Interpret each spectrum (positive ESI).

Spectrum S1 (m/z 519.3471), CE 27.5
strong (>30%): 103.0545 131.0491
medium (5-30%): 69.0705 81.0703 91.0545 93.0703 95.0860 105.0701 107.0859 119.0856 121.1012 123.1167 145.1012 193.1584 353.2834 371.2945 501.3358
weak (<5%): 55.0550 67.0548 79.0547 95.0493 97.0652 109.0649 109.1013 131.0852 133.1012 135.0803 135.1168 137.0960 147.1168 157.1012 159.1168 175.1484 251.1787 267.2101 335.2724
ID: Tentative composition C34H47O4+. Confidence 0.78.
Peak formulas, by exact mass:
  501.3358: C34H45O3+ loss of H2O
  371.2945: C25H39O2+
  353.2834: C25H37O+
  193.1584: C13H21O+
  145.1012: C11H13+
  133.1012: C10H13+
  131.0491: C9H7O+
  123.1167: C9H15+
  121.1012: C9H13+
  119.0856: C9H11+
  109.1013: C8H13+
  107.0859: C8H11+
  105.0701: C8H9+
  103.0545: C8H7+
  95.0860: C7H11+
  93.0703: C7H9+
  91.0545: C7H7+
  81.0703: C6H9+
  79.0547: C6H7+
  69.0705: C5H9+

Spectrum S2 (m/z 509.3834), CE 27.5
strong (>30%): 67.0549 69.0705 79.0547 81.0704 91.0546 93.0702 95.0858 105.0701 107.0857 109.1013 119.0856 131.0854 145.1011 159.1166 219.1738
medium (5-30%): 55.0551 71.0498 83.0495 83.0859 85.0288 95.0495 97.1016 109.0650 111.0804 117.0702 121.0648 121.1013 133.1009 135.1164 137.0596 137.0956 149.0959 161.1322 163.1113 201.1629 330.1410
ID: Composition C30H53O6+; not identified further. Confidence 0.99.
Peak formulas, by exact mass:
  219.1738: C15H23O+
  163.1113: C11H15O+
  161.1322: C12H17+
  159.1166: C12H15+
  149.0959: C10H13O+
  145.1011: C11H13+
  137.0956: C9H13O+
  137.0596: C8H9O2+
  135.1164: C10H15+
  133.1009: C10H13+
  131.0854: C10H11+
  121.1013: C9H13+
  121.0648: C8H9O+
  119.0856: C9H11+
  117.0702: C9H9+
  111.0804: C7H11O+
  109.1013: C8H13+
  109.0650: C7H9O+
  107.0857: C8H11+
  105.0701: C8H9+
  97.1016: C7H13+
  95.0858: C7H11+
  95.0495: C6H7O+
  93.0702: C7H9+
  91.0546: C7H7+
  85.0288: C4H5O2+
  83.0859: C6H11+
  83.0495: C5H7O+
  81.0704: C6H9+
  79.0547: C6H7+
  71.0498: C4H7O+
  69.0705: C5H9+
  67.0549: C5H7+
  55.0551: C4H7+

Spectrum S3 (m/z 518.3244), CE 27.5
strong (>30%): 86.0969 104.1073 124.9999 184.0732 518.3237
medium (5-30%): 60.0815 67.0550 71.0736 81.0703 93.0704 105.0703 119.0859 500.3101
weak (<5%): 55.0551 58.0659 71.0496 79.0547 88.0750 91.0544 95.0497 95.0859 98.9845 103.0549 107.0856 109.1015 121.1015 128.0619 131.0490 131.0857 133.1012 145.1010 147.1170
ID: Lipid: LPC 18:3 (C26H48NO7P, [M+H]+). The chain is known only by its carbons and double bonds.
Peak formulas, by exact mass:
  518.3237: precursor
  184.0732: C5H15NO4P+
  131.0857: C10H11+
  124.9999: C2H6O4P+
  119.0859: C9H11+
  105.0703: C8H9+
  104.1073: C5H14NO+
  98.9845: H4O4P+
  93.0704: C7H9+
  91.0544: C7H7+
  86.0969: C5H12N+
  81.0703: C6H9+
  67.0550: C5H7+
  60.0815: C3H10N+

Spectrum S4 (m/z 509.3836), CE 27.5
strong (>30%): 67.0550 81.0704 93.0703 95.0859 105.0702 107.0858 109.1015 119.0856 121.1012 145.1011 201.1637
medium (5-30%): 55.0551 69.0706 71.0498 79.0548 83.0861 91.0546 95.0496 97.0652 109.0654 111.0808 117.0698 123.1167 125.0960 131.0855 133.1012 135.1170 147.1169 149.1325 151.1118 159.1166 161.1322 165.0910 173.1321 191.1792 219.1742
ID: Composition C30H53O6+; not identified further. Confidence 0.99.
Peak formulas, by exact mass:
  219.1742: C15H23O+
  201.1637: C15H21+
  191.1792: C14H23+
  173.1321: C13H17+
  165.0910: C10H13O2+
  161.1322: C12H17+
  159.1166: C12H15+
  151.1118: C10H15O+
  149.1325: C11H17+
  147.1169: C11H15+
  145.1011: C11H13+
  135.1170: C10H15+
  133.1012: C10H13+
  131.0855: C10H11+
  125.0960: C8H13O+
  123.1167: C9H15+
  121.1012: C9H13+
  119.0856: C9H11+
  117.0698: C9H9+
  111.0808: C7H11O+
  109.1015: C8H13+
  109.0654: C7H9O+
  107.0858: C8H11+
  105.0702: C8H9+
  97.0652: C6H9O+
  95.0859: C7H11+
  95.0496: C6H7O+
  93.0703: C7H9+
  91.0546: C7H7+
  83.0861: C6H11+
  81.0704: C6H9+
  79.0548: C6H7+
  71.0498: C4H7O+
  69.0706: C5H9+
  67.0550: C5H7+
  55.0551: C4H7+

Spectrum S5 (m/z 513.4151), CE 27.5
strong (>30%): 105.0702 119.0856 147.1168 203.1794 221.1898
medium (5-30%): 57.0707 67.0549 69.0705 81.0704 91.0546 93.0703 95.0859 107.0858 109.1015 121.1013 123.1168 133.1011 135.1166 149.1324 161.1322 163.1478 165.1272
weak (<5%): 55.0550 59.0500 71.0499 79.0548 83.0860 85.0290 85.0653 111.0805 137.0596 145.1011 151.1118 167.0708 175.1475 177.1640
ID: Ion C30H57O6+; neutral C30H56O6, RDBE 3; structure open.
Peak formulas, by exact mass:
  221.1898: C15H25O+
  203.1794: C15H23+
  165.1272: C11H17O+
  163.1478: C12H19+
  161.1322: C12H17+
  149.1324: C11H17+
  147.1168: C11H15+
  135.1166: C10H15+
  133.1011: C10H13+
  123.1168: C9H15+
  121.1013: C9H13+
  119.0856: C9H11+
  109.1015: C8H13+
  107.0858: C8H11+
  105.0702: C8H9+
  95.0859: C7H11+
  93.0703: C7H9+
  91.0546: C7H7+
  85.0653: C5H9O+
  81.0704: C6H9+
  79.0548: C6H7+
  69.0705: C5H9+
  67.0549: C5H7+
  57.0707: C4H9+

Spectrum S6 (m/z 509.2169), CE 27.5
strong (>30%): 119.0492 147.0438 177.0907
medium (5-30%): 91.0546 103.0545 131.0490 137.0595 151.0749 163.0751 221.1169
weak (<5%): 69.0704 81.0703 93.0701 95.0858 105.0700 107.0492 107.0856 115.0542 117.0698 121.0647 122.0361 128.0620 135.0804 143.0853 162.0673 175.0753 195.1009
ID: Composition C29H33O8+; not identified further. Confidence 0.97.
Peak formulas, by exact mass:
  221.1169: C13H17O3+
  177.0907: C11H13O2+
  163.0751: C10H11O2+
  151.0749: C9H11O2+
  147.0438: C9H7O2+
  137.0595: C8H9O2+
  131.0490: C9H7O+
  119.0492: C8H7O+
  103.0545: C8H7+
  91.0546: C7H7+

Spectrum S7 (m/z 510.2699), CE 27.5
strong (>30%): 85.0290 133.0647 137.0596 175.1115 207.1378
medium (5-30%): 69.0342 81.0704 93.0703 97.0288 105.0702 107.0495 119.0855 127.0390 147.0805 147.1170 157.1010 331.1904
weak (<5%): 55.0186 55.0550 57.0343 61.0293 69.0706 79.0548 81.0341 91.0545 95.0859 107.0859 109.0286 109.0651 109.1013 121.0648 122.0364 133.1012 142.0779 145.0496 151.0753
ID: Likely formula C26H36O9 ([M+NH4]+, ion C26H40NO9+). Class: Lignan glycosides. Confidence 0.99.
Peak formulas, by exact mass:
  331.1904: C20H27O4+
  207.1378: C13H19O2+
  175.1115: C12H15O+
  157.1010: C12H13+
  147.1170: C11H15+
  147.0805: C10H11O+
  145.0496: C6H9O4+
  137.0596: C8H9O2+
  133.0647: C9H9O+
  127.0390: C6H7O3+
  119.0855: C9H11+
  107.0495: C7H7O+
  105.0702: C8H9+
  97.0288: C5H5O2+
  93.0703: C7H9+
  91.0545: C7H7+
  85.0290: C4H5O2+
  81.0704: C6H9+
  81.0341: C5H5O+
  69.0342: C4H5O+
  61.0293: C2H5O2+

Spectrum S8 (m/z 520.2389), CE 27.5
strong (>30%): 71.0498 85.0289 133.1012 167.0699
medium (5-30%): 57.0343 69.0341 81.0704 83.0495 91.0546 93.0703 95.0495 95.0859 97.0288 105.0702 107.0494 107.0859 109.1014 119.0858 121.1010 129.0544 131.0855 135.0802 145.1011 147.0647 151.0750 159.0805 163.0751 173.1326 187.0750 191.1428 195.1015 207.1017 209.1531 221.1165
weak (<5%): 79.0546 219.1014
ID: Likely formula C23H34O12 ([M+NH4]+, ion C23H38NO12+). Class: Organooxygen compounds. Confidence 0.90.
Peak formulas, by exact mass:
  219.1014: C13H15O3+
  209.1531: C13H21O2+
  207.1017: C12H15O3+
  195.1015: C11H15O3+
  191.1428: C13H19O+
  187.0750: C12H11O2+
  173.1326: C13H17+
  167.0699: C9H11O3+
  163.0751: C10H11O2+
  159.0805: C11H11O+
  151.0750: C9H11O2+
  147.0647: C6H11O4+
  145.1011: C11H13+
  135.0802: C9H11O+
  133.1012: C10H13+
  131.0855: C10H11+
  129.0544: C6H9O3+
  121.1010: C9H13+
  119.0858: C9H11+
  109.1014: C8H13+
  107.0859: C8H11+
  107.0494: C7H7O+
  105.0702: C8H9+
  97.0288: C5H5O2+
  95.0859: C7H11+
  95.0495: C6H7O+
  93.0703: C7H9+
  91.0546: C7H7+
  85.0289: C4H5O2+
  83.0495: C5H7O+
  81.0704: C6H9+
  79.0546: C6H7+
  71.0498: C4H7O+
  69.0341: C4H5O+
  57.0343: C3H5O+
Candidates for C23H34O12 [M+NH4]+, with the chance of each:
  CC=Cc1cc(OC)c(OC2OC(COC3OC(C)C(O)C(O)C3O)C(O)C(O)C2O)c(OC)c1: 0.25
  none of these: 0.75

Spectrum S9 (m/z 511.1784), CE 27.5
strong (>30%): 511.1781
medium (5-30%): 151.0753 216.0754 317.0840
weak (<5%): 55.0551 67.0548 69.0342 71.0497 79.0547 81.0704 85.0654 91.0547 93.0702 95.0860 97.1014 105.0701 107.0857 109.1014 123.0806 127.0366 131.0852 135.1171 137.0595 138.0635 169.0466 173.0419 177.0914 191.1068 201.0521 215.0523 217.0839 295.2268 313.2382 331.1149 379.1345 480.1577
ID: Likely formula C22H32O12 ([M+Na]+, ion C22H32NaO12+). Class: Organooxygen compounds. Confidence 1.00.
Peak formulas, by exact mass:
  511.1781: precursor
  331.1149: C16H20NaO6+
  317.0840: C11H18NaO9+
  295.2268: C18H31O3+
  217.0839: C11H14NaO3+
  216.0754: C11H13NaO3+•
  215.0523: C7H12NaO6+
  201.0521: C10H10NaO3+
  191.1068: C12H15O2+
  177.0914: C11H13O2+
  173.0419: C5H10NaO5+
  169.0466: C6H10NaO4+
  151.0753: C9H11O2+
  137.0595: C8H9O2+
  135.1171: C10H15+
  131.0852: C10H11+
  127.0366: C4H8NaO3+
  123.0806: C8H11O+
  109.1014: C8H13+
  107.0857: C8H11+
  105.0701: C8H9+
  97.1014: C7H13+
  95.0860: C7H11+
  93.0702: C7H9+
  91.0547: C7H7+
  85.0654: C5H9O+
  81.0704: C6H9+
  79.0547: C6H7+
  71.0497: C4H7O+
  69.0342: C4H5O+
  67.0548: C5H7+
  55.0551: C4H7+

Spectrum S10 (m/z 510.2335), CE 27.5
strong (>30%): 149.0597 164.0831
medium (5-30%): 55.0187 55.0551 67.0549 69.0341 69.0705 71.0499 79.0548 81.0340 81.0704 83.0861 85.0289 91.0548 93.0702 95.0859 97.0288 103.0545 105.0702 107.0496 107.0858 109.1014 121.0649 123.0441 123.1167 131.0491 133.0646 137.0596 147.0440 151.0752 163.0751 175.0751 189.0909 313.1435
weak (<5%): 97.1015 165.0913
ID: Likely formula C25H32O10 ([M+NH4]+, ion C25H36NO10+). Confidence 0.98.
Peak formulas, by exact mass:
  313.1435: C19H21O4+
  189.0909: C12H13O2+
  175.0751: C11H11O2+
  165.0913: C10H13O2+
  164.0831: C10H12O2+•
  163.0751: C10H11O2+
  151.0752: C9H11O2+
  149.0597: C9H9O2+
  147.0440: C9H7O2+
  137.0596: C8H9O2+
  133.0646: C9H9O+
  131.0491: C9H7O+
  123.1167: C9H15+
  123.0441: C7H7O2+
  121.0649: C8H9O+
  109.1014: C8H13+
  107.0858: C8H11+
  107.0496: C7H7O+
  105.0702: C8H9+
  103.0545: C8H7+
  97.1015: C7H13+
  97.0288: C5H5O2+
  95.0859: C7H11+
  93.0702: C7H9+
  91.0548: C7H7+
  85.0289: C4H5O2+
  83.0861: C6H11+
  81.0704: C6H9+
  81.0340: C5H5O+
  79.0548: C6H7+
  71.0499: C4H7O+
  69.0705: C5H9+
  69.0341: C4H5O+
  67.0549: C5H7+
  55.0551: C4H7+
  55.0187: C3H3O+

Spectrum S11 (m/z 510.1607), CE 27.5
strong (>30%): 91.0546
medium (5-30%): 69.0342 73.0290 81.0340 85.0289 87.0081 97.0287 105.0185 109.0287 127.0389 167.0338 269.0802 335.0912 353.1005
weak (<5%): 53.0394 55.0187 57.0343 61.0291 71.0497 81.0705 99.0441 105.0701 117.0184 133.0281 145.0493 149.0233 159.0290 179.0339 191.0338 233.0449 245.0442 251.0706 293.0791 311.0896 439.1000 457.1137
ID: Likely formula C23H24O12 ([M+NH4]+, ion C23H28NO12+). Class: Organooxygen compounds. Confidence 0.97.
Peak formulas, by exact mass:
  335.0912: C20H15O5+
  167.0338: C8H7O4+
  159.0290: C6H7O5+
  145.0493: C6H9O4+
  127.0389: C6H7O3+
  109.0287: C6H5O2+
  105.0185: C3H5O4+
  99.0441: C5H7O2+
  97.0287: C5H5O2+
  91.0546: C7H7+
  87.0081: C3H3O3+
  85.0289: C4H5O2+
  81.0340: C5H5O+
  73.0290: C3H5O2+
  69.0342: C4H5O+

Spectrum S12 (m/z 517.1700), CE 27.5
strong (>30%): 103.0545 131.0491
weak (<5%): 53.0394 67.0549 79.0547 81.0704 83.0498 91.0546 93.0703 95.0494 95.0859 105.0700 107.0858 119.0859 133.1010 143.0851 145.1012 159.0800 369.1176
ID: Tentative composition C26H29O11+. Confidence 0.76.
Peak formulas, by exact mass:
  131.0491: C9H7O+
  103.0545: C8H7+

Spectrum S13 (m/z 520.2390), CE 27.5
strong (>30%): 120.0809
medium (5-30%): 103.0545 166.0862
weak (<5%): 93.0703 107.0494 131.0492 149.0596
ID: The ion is best explained as C23H38NO12+.
Peak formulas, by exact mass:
  166.0862: C9H12NO2+
  103.0545: C8H7+

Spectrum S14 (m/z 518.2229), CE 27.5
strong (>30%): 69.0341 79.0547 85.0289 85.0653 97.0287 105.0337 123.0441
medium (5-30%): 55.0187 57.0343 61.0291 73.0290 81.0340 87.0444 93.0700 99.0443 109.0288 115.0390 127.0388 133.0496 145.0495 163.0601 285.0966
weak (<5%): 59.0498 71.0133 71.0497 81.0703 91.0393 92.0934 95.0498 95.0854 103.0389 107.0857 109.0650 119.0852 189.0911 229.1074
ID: Likely formula C23H32O12 ([M+NH4]+, ion C23H36NO12+). Confidence 0.97.
Peak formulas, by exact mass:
  285.0966: C13H17O7+
  229.1074: C11H17O5+
  163.0601: C6H11O5+
  145.0495: C6H9O4+
  133.0496: C5H9O4+
  127.0388: C6H7O3+
  123.0441: C7H7O2+
  115.0390: C5H7O3+
  109.0288: C6H5O2+
  105.0337: C7H5O+
  99.0443: C5H7O2+
  97.0287: C5H5O2+
  93.0700: C7H9+
  91.0393: C3H7O3+
  87.0444: C4H7O2+
  85.0653: C5H9O+
  85.0289: C4H5O2+
  81.0703: C6H9+
  81.0340: C5H5O+
  79.0547: C6H7+
  73.0290: C3H5O2+
  69.0341: C4H5O+
  61.0291: C2H5O2+
  57.0343: C3H5O+
  55.0187: C3H3O+

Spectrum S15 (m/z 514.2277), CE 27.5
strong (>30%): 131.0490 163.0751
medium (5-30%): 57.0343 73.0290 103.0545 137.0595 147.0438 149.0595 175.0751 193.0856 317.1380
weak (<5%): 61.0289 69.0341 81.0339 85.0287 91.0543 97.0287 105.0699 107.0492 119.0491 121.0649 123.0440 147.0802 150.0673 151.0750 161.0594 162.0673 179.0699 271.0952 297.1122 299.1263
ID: Likely formula C24H32O11 ([M+NH4]+, ion C24H36NO11+). Class: Lignan glycosides. Confidence 0.95.
Peak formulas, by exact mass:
  317.1380: C18H21O5+
  193.0856: C11H13O3+
  175.0751: C11H11O2+
  163.0751: C10H11O2+
  161.0594: C10H9O2+
  151.0750: C9H11O2+
  149.0595: C9H9O2+
  147.0802: C10H11O+
  147.0438: C9H7O2+
  137.0595: C8H9O2+
  131.0490: C9H7O+
  103.0545: C8H7+
  73.0290: C3H5O2+
  57.0343: C3H5O+

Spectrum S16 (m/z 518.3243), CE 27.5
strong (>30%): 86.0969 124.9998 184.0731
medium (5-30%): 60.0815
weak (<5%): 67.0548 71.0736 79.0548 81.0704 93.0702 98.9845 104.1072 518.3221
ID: lysophosphatidylcholine; LPC 18:3; C26H48NO7P; [M+H]+. The chain is known only by its carbons and double bonds.
Peak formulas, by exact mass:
  518.3221: precursor
  184.0731: C5H15NO4P+
  124.9998: C2H6O4P+
  98.9845: H4O4P+
  86.0969: C5H12N+
  60.0815: C3H10N+

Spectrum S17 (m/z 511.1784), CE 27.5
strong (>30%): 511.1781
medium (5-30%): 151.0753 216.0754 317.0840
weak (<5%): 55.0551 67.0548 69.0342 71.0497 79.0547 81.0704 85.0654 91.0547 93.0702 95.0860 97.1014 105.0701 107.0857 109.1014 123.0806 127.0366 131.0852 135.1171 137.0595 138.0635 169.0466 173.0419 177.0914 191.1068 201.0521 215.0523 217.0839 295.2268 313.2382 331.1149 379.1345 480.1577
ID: Likely formula C22H32O12 ([M+Na]+, ion C22H32NaO12+). Class: Organooxygen compounds. Confidence 1.00.
Peak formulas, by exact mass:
  511.1781: precursor
  331.1149: C16H20NaO6+
  317.0840: C11H18NaO9+
  295.2268: C18H31O3+
  217.0839: C11H14NaO3+
  216.0754: C11H13NaO3+•
  215.0523: C7H12NaO6+
  201.0521: C10H10NaO3+
  191.1068: C12H15O2+
  177.0914: C11H13O2+
  173.0419: C5H10NaO5+
  169.0466: C6H10NaO4+
  151.0753: C9H11O2+
  137.0595: C8H9O2+
  135.1171: C10H15+
  131.0852: C10H11+
  127.0366: C4H8NaO3+
  123.0806: C8H11O+
  109.1014: C8H13+
  107.0857: C8H11+
  105.0701: C8H9+
  97.1014: C7H13+
  95.0860: C7H11+
  93.0702: C7H9+
  91.0547: C7H7+
  85.0654: C5H9O+
  81.0704: C6H9+
  79.0547: C6H7+
  71.0497: C4H7O+
  69.0342: C4H5O+
  67.0548: C5H7+
  55.0551: C4H7+

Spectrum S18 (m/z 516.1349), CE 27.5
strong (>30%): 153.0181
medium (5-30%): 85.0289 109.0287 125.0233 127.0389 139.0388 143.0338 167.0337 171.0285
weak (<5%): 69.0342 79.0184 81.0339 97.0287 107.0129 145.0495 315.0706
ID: Likely formula C21H22O14 ([M+NH4]+, ion C21H26NO14+). Confidence 0.97.
Peak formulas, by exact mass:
  315.0706: C13H15O9+
  171.0285: C7H7O5+
  167.0337: C8H7O4+
  153.0181: C7H5O4+
  143.0338: C6H7O4+
  139.0388: C7H7O3+
  127.0389: C6H7O3+
  125.0233: C6H5O3+
  109.0287: C6H5O2+
  85.0289: C4H5O2+

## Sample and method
Organism listed for the study: Illicium henryi
MS platform: Q Exactive
Study: Reference metabolome of Illicium henryi, several tissues, redundant spectra removed
